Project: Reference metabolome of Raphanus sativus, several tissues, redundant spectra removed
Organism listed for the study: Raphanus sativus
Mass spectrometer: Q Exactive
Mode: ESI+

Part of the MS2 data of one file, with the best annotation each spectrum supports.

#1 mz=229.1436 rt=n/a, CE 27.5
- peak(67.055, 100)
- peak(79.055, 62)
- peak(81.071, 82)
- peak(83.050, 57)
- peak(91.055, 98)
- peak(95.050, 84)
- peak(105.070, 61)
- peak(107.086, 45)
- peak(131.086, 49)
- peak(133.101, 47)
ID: Likely formula C12H20O4 ([M+H]+, ion C12H21O4+).
Peak assignments: 67.055 = C5H7+; 79.055 = C6H7+; 81.071 = C6H9+; 83.050 = C5H7O+; 91.055 = C7H7+; 95.050 = C6H7O+; 105.070 = C8H9+; 107.086 = C8H11+; 131.086 = C10H11+ loss of C2H10O4; 133.101 = C10H13+ loss of C2H8O4

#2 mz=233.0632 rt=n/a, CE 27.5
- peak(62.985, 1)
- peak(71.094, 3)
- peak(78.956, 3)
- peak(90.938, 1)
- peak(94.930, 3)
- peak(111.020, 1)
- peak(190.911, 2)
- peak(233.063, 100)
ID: No confident match or formula.

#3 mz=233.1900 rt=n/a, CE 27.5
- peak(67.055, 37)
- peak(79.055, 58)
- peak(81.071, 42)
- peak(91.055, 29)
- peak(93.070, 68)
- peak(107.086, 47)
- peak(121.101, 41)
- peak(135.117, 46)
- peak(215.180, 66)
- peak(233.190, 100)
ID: Ion formula C16H25O+; adduct and structure open.
Peak assignments: 67.055 = C5H7+; 79.055 = C6H7+; 81.071 = C6H9+; 91.055 = C7H7+; 93.070 = C7H9+; 107.086 = C8H11+; 121.101 = C9H13+; 135.117 = C10H15+ loss of C6H10O; 215.180 = C16H23+ loss of H2O; 233.190 = C16H25O+ (precursor)

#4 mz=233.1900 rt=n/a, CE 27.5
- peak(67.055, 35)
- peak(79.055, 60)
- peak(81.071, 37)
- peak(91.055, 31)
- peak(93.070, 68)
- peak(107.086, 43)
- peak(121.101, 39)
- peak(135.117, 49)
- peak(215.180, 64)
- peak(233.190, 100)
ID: Ion formula C16H25O+; adduct and structure open.
Peak assignments: 67.055 = C5H7+; 79.055 = C6H7+; 81.071 = C6H9+; 91.055 = C7H7+; 93.070 = C7H9+; 107.086 = C8H11+; 121.101 = C9H13+; 135.117 = C10H15+ loss of C6H10O; 215.180 = C16H23+ loss of H2O; 233.190 = C16H25O+ (precursor)

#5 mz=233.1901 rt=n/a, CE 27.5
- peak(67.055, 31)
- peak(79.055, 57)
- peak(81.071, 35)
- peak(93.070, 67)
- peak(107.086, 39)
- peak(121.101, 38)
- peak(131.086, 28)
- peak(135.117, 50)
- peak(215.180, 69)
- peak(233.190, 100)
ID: Ion formula C16H25O+; adduct and structure open.
Peak assignments: 67.055 = C5H7+; 79.055 = C6H7+; 81.071 = C6H9+; 93.070 = C7H9+; 107.086 = C8H11+; 121.101 = C9H13+; 131.086 = C10H11+; 135.117 = C10H15+ loss of C6H10O; 215.180 = C16H23+ loss of H2O; 233.190 = C16H25O+ (precursor)
